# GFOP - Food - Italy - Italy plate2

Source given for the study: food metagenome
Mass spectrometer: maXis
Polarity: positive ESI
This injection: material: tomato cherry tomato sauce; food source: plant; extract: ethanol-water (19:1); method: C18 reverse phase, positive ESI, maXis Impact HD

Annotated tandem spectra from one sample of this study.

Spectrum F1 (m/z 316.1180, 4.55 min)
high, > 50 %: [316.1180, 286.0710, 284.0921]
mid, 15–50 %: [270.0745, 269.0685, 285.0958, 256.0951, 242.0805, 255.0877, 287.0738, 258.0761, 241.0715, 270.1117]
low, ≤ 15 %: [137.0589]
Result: Composition C17H18NO5+; not identified further. Estimated probability 0.95.
Peak assignments: m/z 316.1180 C17H18NO5+ (precursor); m/z 286.0710 C15H12NO5+ loss of C2H6; m/z 284.0921 C16H14NO4+ loss of CH4O; m/z 270.1117 C16H16NO3+ loss of CH2O2; m/z 270.0745 C15H12NO4+ loss of C2H6O; m/z 269.0685 C15H11NO4+•; m/z 258.0761 C14H12NO4+ loss of C3H6O; m/z 256.0951 C15H14NO3+ loss of C2H4O2; m/z 255.0877 C15H13NO3+•; m/z 242.0805 C14H12NO3+ loss of C3H6O2; m/z 241.0715 C14H11NO3+•

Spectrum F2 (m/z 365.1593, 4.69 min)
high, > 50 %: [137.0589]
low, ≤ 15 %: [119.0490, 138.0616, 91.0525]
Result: Likely formula C19H24O7 ([M+H]+, ion C19H25O7+). Class: Phenols. Estimated probability 0.90.
Peak assignments: m/z 119.0490 C8H7O+

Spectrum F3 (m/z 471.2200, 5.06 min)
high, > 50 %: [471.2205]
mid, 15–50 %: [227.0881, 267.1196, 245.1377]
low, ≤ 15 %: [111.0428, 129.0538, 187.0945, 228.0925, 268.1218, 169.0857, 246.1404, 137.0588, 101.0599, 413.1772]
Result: Likely formula C21H36O10 ([M+Na]+, ion C21H36NaO10+). Estimated probability 0.98.
Peak assignments: m/z 471.2205 C21H36NaO10+ (precursor); m/z 267.1196 C12H20NaO5+; m/z 245.1377 C12H21O5+; m/z 227.0881 C9H16NaO5+; m/z 187.0945 C9H15O4+; m/z 169.0857 C9H13O3+; m/z 129.0538 C6H9O3+; m/z 111.0428 C6H7O2+; m/z 101.0599 C5H9O2+

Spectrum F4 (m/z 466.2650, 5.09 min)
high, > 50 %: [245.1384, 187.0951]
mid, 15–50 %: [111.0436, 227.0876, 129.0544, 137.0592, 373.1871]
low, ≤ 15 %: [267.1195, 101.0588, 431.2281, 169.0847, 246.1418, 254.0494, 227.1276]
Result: Likely formula C21H36O10 ([M+NH4]+, ion C21H40NO10+). Estimated probability 0.92.
Peak assignments: m/z 431.2281 C21H35O9+ loss of H2O + NH3; m/z 254.0494 C7H12NO9+; m/z 245.1384 C12H21O5+; m/z 227.1276 C12H19O4+; m/z 187.0951 C9H15O4+; m/z 169.0847 C9H13O3+; m/z 129.0544 C6H9O3+; m/z 111.0436 C6H7O2+; m/z 101.0588 C5H9O2+

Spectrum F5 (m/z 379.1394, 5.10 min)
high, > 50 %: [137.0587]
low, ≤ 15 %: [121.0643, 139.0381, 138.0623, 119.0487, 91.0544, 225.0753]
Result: Likely formula C19H22O8 ([M+H]+, ion C19H23O8+). Class: Phenols. Estimated probability 0.91.
Ranked candidates for C19H22O8 [M+H]+: 0.30 Oleuropein aglycone, CC=C1C(O)OC=C(C(=O)OC)C1CC(=O)OCCc1ccc(O)c(O)c1; 0.27 2-(3,4-Dihydroxyphenylethyl)-6-epi-elenaiate, COC(=O)C1=COC(C)C(C=O)C1CC(=O)OCCc1ccc(O)c(O)c1; 0.03 CC=C(C=O)C(CC(=O)OCCc1ccc(O)c(O)c1)C(C=O)C(=O)OC; 0.40 none of these
Peak assignments: m/z 225.0753 C11H13O5+; m/z 139.0381 C7H7O3+; m/z 121.0643 C8H9O+; m/z 119.0487 C8H7O+; m/z 91.0544 C7H7+

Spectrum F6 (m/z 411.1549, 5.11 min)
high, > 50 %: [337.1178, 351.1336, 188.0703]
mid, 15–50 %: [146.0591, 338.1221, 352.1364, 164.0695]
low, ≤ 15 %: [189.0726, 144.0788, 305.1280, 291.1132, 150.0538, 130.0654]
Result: Composition C22H23N2O6+; not identified further. Estimated probability 0.99.
Peak assignments: m/z 351.1336 C20H19N2O4+ loss of C2H4O2; m/z 337.1178 C19H17N2O4+ loss of C3H6O2; m/z 305.1280 C19H17N2O2+; m/z 291.1132 C18H15N2O2+; m/z 188.0703 C11H10NO2+; m/z 150.0538 C8H8NO2+; m/z 146.0591 C9H8NO+; m/z 130.0654 C9H8N+

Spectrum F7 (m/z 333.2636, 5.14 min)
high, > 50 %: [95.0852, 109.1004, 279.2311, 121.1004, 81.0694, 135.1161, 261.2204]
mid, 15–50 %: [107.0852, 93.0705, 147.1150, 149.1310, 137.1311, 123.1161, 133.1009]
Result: Likely formula C18H36O5 ([M+H]+, ion C18H37O5+). Class: Fatty Acyls. Estimated probability 0.96.
Peak assignments: m/z 279.2311 C18H31O2+ loss of 3 H2O; m/z 261.2204 C18H29O+ loss of H8O4; m/z 149.1310 C11H17+; m/z 137.1311 C10H17+; m/z 135.1161 C10H15+; m/z 133.1009 C10H13+; m/z 123.1161 C9H15+; m/z 121.1004 C9H13+; m/z 109.1004 C8H13+; m/z 107.0852 C8H11+; m/z 95.0852 C7H11+; m/z 93.0705 C7H9+; m/z 81.0694 C6H9+

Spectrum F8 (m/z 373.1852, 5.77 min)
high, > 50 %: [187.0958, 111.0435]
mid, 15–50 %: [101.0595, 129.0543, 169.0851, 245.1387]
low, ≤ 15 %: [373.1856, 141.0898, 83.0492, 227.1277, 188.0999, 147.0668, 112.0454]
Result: Composition C18H29O8+; not identified further. Estimated probability 0.96.
Peak assignments: m/z 373.1856 C18H29O8+ (precursor); m/z 245.1387 C12H21O5+; m/z 227.1277 C12H19O4+; m/z 187.0958 C9H15O4+; m/z 169.0851 C9H13O3+; m/z 141.0898 C8H13O2+; m/z 129.0543 C6H9O3+; m/z 111.0435 C6H7O2+; m/z 101.0595 C5H9O2+; m/z 83.0492 C5H7O+

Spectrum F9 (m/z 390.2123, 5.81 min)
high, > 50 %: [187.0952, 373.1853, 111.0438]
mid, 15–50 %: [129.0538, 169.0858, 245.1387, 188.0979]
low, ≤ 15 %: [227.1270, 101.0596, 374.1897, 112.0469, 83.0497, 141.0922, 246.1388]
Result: Composition C18H32NO8+; not identified further. Class: Carboxylic acids and derivatives. Estimated probability 1.00.
Peak assignments: m/z 373.1853 C18H29O8+ loss of NH3; m/z 245.1387 C12H21O5+; m/z 227.1270 C12H19O4+; m/z 187.0952 C9H15O4+; m/z 169.0858 C9H13O3+; m/z 129.0538 C6H9O3+; m/z 111.0438 C6H7O2+; m/z 101.0596 C5H9O2+; m/z 83.0497 C5H7O+

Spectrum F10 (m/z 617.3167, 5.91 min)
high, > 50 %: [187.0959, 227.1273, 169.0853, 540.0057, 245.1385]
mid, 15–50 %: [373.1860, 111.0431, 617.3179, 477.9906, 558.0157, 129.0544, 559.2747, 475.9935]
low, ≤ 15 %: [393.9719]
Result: Composition C30H49O13+; not identified further. Estimated probability 0.97.
Peak assignments: m/z 617.3179 C30H49O13+ (precursor); m/z 559.2747 C27H43O12+ loss of C3H6O; m/z 373.1860 C18H29O8+; m/z 245.1385 C12H21O5+; m/z 227.1273 C12H19O4+; m/z 187.0959 C9H15O4+; m/z 169.0853 C9H13O3+; m/z 129.0544 C6H9O3+; m/z 111.0431 C6H7O2+

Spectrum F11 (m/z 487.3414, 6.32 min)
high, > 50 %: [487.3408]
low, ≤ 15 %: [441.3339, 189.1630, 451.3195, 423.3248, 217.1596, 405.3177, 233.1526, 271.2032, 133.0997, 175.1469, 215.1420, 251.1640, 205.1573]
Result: Likely formula C30H46O5 ([M+H]+, ion C30H47O5+). Class: Prenol lipids. Estimated probability 0.95.
Peak assignments: m/z 487.3408 C30H47O5+ (precursor); m/z 451.3195 C30H43O3+ loss of 2 H2O; m/z 441.3339 C29H45O3+ loss of CH2O2; m/z 423.3248 C29H43O2+ loss of CH2O2 + H2O; m/z 271.2032 C19H27O+; m/z 251.1640 C15H23O3+; m/z 233.1526 C15H21O2+; m/z 215.1420 C15H19O+; m/z 205.1573 C14H21O+; m/z 189.1630 C14H21+; m/z 175.1469 C13H19+; m/z 133.0997 C10H13+

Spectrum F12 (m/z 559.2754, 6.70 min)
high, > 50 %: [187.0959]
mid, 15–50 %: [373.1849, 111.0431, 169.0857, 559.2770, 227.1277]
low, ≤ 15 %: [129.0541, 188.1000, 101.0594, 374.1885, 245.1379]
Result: Composition C27H43O12+; not identified further. This ion alone may not settle the call. Estimated probability 0.92.
Peak assignments: m/z 559.2770 C27H43O12+ (precursor); m/z 373.1849 C18H29O8+; m/z 245.1379 C12H21O5+; m/z 227.1277 C12H19O4+; m/z 187.0959 C9H15O4+; m/z 169.0857 C9H13O3+; m/z 129.0541 C6H9O3+; m/z 111.0431 C6H7O2+; m/z 101.0594 C5H9O2+

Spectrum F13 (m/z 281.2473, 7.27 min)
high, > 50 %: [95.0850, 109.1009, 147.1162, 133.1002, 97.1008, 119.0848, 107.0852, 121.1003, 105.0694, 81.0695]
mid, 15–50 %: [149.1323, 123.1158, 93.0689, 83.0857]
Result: Composition C18H33O2+; not identified further. Class: Fatty Acyls. Estimated probability 1.00.
Peak assignments: m/z 149.1323 C11H17+; m/z 147.1162 C11H15+; m/z 133.1002 C10H13+; m/z 123.1158 C9H15+; m/z 121.1003 C9H13+; m/z 119.0848 C9H11+; m/z 109.1009 C8H13+; m/z 107.0852 C8H11+; m/z 105.0694 C8H9+; m/z 97.1008 C7H13+; m/z 95.0850 C7H11+; m/z 93.0689 C7H9+; m/z 83.0857 C6H11+; m/z 81.0695 C6H9+

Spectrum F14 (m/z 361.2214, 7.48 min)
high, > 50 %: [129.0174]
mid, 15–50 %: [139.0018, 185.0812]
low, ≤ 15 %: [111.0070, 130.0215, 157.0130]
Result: C18H32O7, seen as [M+H]+. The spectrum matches Tributyl citrate, CCCCOC(=O)CC(O)(CC(=O)OCCCC)C(=O)OCCCC (MSI level 2). Belongs to Carboxylic acids and derivatives.
Peak assignments: m/z 185.0812 C9H13O4+; m/z 157.0130 C6H5O5+; m/z 129.0174 C5H5O4+; m/z 111.0070 C5H3O3+

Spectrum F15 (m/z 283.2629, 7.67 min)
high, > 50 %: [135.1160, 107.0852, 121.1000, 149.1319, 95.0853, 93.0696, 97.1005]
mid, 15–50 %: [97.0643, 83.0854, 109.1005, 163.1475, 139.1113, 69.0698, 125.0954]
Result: Composition C18H35O2+; not identified further. Class: Fatty Acyls. Estimated probability 1.00.
Peak assignments: m/z 149.1319 C11H17+; m/z 139.1113 C9H15O+; m/z 135.1160 C10H15+; m/z 125.0954 C8H13O+; m/z 121.1000 C9H13+; m/z 109.1005 C8H13+; m/z 107.0852 C8H11+; m/z 97.1005 C7H13+; m/z 97.0643 C6H9O+; m/z 95.0853 C7H11+; m/z 93.0696 C7H9+; m/z 83.0854 C6H11+; m/z 69.0698 C5H9+

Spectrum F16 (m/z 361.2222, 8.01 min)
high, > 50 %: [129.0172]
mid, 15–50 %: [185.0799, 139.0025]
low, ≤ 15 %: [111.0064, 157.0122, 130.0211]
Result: Level 2: Tributyl citrate | C18H32O7 | [M+H]+ | CCCCOC(=O)CC(O)(CC(=O)OCCCC)C(=O)OCCCC. Belongs to Organic acids and derivatives / Carboxylic acids and derivatives.
Peak assignments: m/z 185.0799 C9H13O4+; m/z 157.0122 C6H5O5+; m/z 129.0172 C5H5O4+; m/z 111.0064 C5H3O3+

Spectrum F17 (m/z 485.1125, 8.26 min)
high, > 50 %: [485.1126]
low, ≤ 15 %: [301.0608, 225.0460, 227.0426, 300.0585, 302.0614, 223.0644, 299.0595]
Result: Composition C23H21F3N2NaO3S+; not identified further. This ion alone may not settle the call. Estimated probability 0.90.

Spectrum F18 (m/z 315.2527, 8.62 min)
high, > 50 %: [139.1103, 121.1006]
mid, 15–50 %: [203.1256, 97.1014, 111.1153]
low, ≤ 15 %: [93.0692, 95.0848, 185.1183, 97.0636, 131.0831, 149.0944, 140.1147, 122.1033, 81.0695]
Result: [M+H]+ of Dibutyl sebacate (C18H34O4); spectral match. C(CCCCCCCC(=O)OCCCC)C(=O)OCCCC. Compound class: Lipids and lipid-like molecules / Fatty Acyls.
Peak assignments: m/z 203.1256 C10H19O4+; m/z 149.0944 C10H13O+; m/z 139.1103 C9H15O+; m/z 121.1006 C9H13+; m/z 111.1153 C8H15+; m/z 97.1014 C7H13+; m/z 97.0636 C6H9O+; m/z 95.0848 C7H11+; m/z 93.0692 C7H9+; m/z 81.0695 C6H9+

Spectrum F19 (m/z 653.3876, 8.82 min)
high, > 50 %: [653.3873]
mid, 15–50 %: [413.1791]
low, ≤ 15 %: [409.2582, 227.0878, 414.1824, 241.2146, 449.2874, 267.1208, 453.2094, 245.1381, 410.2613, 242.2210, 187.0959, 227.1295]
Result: Likely formula C33H58O11 ([M+Na]+, ion C33H58NaO11+). Class: Carboxylic acids and derivatives. Estimated probability 0.91.
Peak assignments: m/z 653.3873 C33H58NaO11+ (precursor); m/z 453.2094 C21H34NaO9+; m/z 413.1791 C20H29O9+; m/z 409.2582 C23H37O6+; m/z 245.1381 C12H21O5+; m/z 241.2146 C15H29O2+; m/z 227.0878 C9H16NaO5+; m/z 187.0959 C9H15O4+
